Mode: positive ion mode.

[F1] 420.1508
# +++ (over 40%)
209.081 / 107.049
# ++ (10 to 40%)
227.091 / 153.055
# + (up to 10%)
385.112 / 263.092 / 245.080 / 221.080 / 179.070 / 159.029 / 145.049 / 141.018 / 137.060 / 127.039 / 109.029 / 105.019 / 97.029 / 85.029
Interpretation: C17H26NO11+; most likely C17H22O11 as [M+NH4]+. No structure assigned. Likely class: Organooxygen compounds. Observed at 215 s.
Fragment ions: 263.092 = C14H15O5+ | 227.091 = C11H15O5+ | 209.081 = C11H13O4+ | 179.070 = C10H11O3+ | 153.055 = C8H9O3+ | 145.049 = C6H9O4+ | 141.018 = C6H5O4+ | 107.049 = C7H7O+ | 105.019 = C3H5O4+ | 85.029 = C4H5O2+

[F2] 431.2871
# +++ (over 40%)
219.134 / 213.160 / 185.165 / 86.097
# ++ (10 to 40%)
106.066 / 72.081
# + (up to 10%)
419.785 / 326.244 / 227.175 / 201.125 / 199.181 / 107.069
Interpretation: C20H39N4O6+; most likely C20H38N4O6 as [M+H]+. No structure assigned. Likely class: Polypeptides. Observed at 217 s.
Fragment ions: 326.244 = C17H32N3O3+ | 219.134 = C9H19N2O4+ | 213.160 = C11H21N2O2+ | 199.181 = C11H23N2O+ | 185.165 = C10H21N2O+ | 106.066 = C7H8N+ | 86.097 = C5H12N+ | 72.081 = C4H10N+

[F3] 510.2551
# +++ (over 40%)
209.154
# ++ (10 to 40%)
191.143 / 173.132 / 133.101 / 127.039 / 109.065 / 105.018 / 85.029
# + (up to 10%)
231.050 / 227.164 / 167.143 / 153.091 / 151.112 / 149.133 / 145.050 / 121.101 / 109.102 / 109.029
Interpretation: C22H40NO12+; most likely C22H36O12 as [M+NH4]+. No structure assigned. Observed at 219 s.
Fragment ions: 231.050 = C9H11O7+ | 227.164 = C13H23O3+ | 209.154 = C13H21O2+ | 191.143 = C13H19O+ | 173.132 = C13H17+ | 167.143 = C11H19O+ | 153.091 = C9H13O2+ | 151.112 = C10H15O+ | 149.133 = C11H17+ | 145.050 = C6H9O4+ | 133.101 = C10H13+ | 121.101 = C9H13+ | 109.102 = C8H13+ | 109.065 = C7H9O+ | 109.029 = C6H5O2+ | 105.018 = C3H5O4+ | 85.029 = C4H5O2+

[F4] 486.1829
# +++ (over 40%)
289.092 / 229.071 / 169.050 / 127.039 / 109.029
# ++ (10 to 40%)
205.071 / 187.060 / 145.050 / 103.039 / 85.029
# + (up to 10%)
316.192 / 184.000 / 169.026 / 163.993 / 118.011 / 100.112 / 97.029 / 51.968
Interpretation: C18H32NO14+; most likely C18H28O14 as [M+NH4]+. No structure assigned. Observed at 221 s.
Fragment ions: 289.092 = C12H17O8+ | 229.071 = C10H13O6+ | 205.071 = C8H13O6+ | 187.060 = C8H11O5+ | 169.050 = C8H9O4+ | 145.050 = C6H9O4+ | 109.029 = C6H5O2+ | 103.039 = C4H7O3+ | 97.029 = C5H5O2+ | 85.029 = C4H5O2+

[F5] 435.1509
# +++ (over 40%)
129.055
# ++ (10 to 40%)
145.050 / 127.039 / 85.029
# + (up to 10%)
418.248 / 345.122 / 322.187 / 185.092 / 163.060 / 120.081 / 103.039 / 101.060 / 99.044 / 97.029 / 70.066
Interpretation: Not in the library, but it fragments like Licoagroside B (Cc1occc(=O)c1OC1OC(COC(=O)CC(C)(O)CC(=O)O)C(O)C(O)C1O) offset by +2.0157 = +H2. That gives C18H26O12 ([M+H]+). The scaffold is a hypothesis. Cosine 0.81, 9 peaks. Observed at 223 s.
Fragment ions: 163.060 = C6H11O5+ | 145.050 = C6H9O4+ | 129.055 = C6H9O3+ | 103.039 = C4H7O3+ | 101.060 = C5H9O2+ | 99.044 = C5H7O2+ | 97.029 = C5H5O2+ | 85.029 = C4H5O2+

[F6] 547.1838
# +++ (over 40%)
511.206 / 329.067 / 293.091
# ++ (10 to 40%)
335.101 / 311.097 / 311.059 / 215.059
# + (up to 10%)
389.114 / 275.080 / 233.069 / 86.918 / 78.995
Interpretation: No annotation. Observed at 225 s.

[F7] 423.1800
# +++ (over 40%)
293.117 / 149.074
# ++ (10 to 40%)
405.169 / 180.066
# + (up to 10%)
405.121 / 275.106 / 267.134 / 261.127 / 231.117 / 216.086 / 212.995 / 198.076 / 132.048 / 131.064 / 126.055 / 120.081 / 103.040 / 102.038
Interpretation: C17H31N2O8S+; most likely C17H30N2O8S as [M+H]+. No structure assigned. Observed at 229 s.
Fragment ions: 405.169 = C17H29N2O7S+ loss of H2O | 293.117 = C11H21N2O5S+ | 275.106 = C11H19N2O4S+ | 261.127 = C11H21N2O3S+ | 231.117 = C10H19N2O2S+ | 198.076 = C9H12NO4+ | 180.066 = C9H10NO3+ | 149.074 = C5H13N2OS+ | 131.064 = C5H11N2S+ | 120.081 = C8H10N+ | 102.038 = C4H8NS+
Structure candidates for C17H30N2O8S [M+H]+, most likely first: CC(C)(CO)C(O)C(=O)NCCC(=O)NCCSC(=O)CC(O)CCC(=O)O, p=11% | CC(O)(CC(=O)O)CC(=O)SCCNC(=O)CCNC(=O)C(O)C(C)(C)CO (in silico), p=5% | something else, p=84%

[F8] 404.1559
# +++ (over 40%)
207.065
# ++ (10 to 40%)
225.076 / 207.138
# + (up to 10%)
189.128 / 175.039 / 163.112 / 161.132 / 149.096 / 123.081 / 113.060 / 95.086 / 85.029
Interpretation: C17H26NO10+; most likely C17H22O10 as [M+NH4]+. No structure assigned. Likely class: Organooxygen compounds. Observed at 238 s.
Fragment ions: 225.076 = C11H13O5+ | 207.138 = C13H19O2+ | 207.065 = C11H11O4+ | 175.039 = C10H7O3+
Structure candidates for C17H22O10 [M+NH4]+, most likely first: Sinapic acid O-glucoside, COc1cc(C=CC(=O)O)cc(OC)c1OC1OC(CO)C(O)C(O)C1O, p=44% | Sinapoylhexoside, COc1cc(C=CC(=O)OC2OC(CO)C(O)C(O)C2O)cc(OC)c1O, p=40% | something else, p=16%

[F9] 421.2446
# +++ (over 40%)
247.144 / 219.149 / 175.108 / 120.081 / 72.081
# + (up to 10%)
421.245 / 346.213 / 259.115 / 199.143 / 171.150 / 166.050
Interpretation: C21H33N4O5+; most likely C21H32N4O5 as [M+H]+. No structure assigned. Likely class: Polypeptides. Observed at 238 s.
Fragment ions: 421.245 = C21H33N4O5+ precursor | 346.213 = C19H28N3O3+ loss of C2H5NO2 | 247.144 = C14H19N2O2+ | 219.149 = C13H19N2O+ | 175.108 = C7H15N2O3+ | 120.081 = C8H10N+ | 72.081 = C4H10N+
Structure candidates for C21H32N4O5 [M+H]+, most likely first: CC(C)C(NC(=O)C(N)Cc1ccccc1)C(=O)NC(C(=O)NCC(=O)O)C(C)C (in silico), p=18% | something else, p=82%

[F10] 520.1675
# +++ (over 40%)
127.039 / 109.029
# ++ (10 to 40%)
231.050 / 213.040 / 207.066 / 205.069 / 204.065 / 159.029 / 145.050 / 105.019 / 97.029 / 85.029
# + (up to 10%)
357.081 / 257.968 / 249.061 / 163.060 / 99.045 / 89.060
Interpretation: Composition C21H30NO14+; not identified further. Observed at 240 s.
Fragment ions: 357.081 = C15H17O10+ | 249.061 = C9H13O8+ | 231.050 = C9H11O7+ | 213.040 = C9H9O6+ | 207.066 = C11H11O4+ | 204.065 = C11H10NO3+ | 163.060 = C6H11O5+ | 159.029 = C6H7O5+ | 145.050 = C6H9O4+ | 109.029 = C6H5O2+ | 105.019 = C3H5O4+ | 99.045 = C5H7O2+ | 97.029 = C5H5O2+ | 89.060 = C4H9O2+ | 85.029 = C4H5O2+

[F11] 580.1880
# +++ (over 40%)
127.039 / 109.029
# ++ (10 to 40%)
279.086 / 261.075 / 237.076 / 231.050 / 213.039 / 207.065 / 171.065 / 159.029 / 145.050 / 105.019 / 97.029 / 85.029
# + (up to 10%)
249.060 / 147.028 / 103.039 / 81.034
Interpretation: Composition C23H34NO16+; not identified further. Observed at 243 s.
Fragment ions: 279.086 = C14H15O6+ | 261.075 = C14H13O5+ | 249.060 = C9H13O8+ | 237.076 = C12H13O5+ | 231.050 = C9H11O7+ | 213.039 = C9H9O6+ | 207.065 = C11H11O4+ | 171.065 = C8H11O4+ | 159.029 = C6H7O5+ | 147.028 = C5H7O5+ | 145.050 = C6H9O4+ | 109.029 = C6H5O2+ | 105.019 = C3H5O4+ | 103.039 = C4H7O3+ | 97.029 = C5H5O2+ | 85.029 = C4H5O2+ | 81.034 = C5H5O+

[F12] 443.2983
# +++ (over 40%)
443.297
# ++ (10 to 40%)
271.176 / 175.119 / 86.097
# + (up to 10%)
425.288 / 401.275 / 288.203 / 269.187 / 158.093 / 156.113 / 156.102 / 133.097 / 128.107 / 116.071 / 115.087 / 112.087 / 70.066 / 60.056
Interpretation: C20H39N6O5+; most likely C20H38N6O5 as [M+H]+. No structure assigned. Observed at 243 s.
Fragment ions: 443.297 = C20H39N6O5+ precursor | 425.288 = C20H37N6O4+ loss of H2O | 288.203 = C12H26N5O3+ | 271.176 = C12H23N4O3+ | 269.187 = C14H25N2O3+ | 175.119 = C6H15N4O2+ | 158.093 = C6H12N3O2+ | 156.113 = C7H14N3O+ | 156.102 = C8H14NO2+ | 128.107 = C7H14NO+ | 116.071 = C5H10NO2+ | 115.087 = C5H11N2O+ | 112.087 = C5H10N3+ | 86.097 = C5H12N+ | 70.066 = C4H8N+
Structure candidates for C20H38N6O5 [M+H]+, most likely first: Leupeptin acid, CC(=O)NC(CC(C)C)C(=O)NC(CC(C)C)C(=O)NC(CCCN=C(N)N)C(=O)O, p=30% | something else, p=70%

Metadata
Sample origin: Ananas comosus
Mass spectrometer: Orbitrap Fusion
Setting: botanical garden, adult live plants
Material: leaf
Dataset: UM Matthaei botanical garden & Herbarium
Tags: Plant peptides
MassIVE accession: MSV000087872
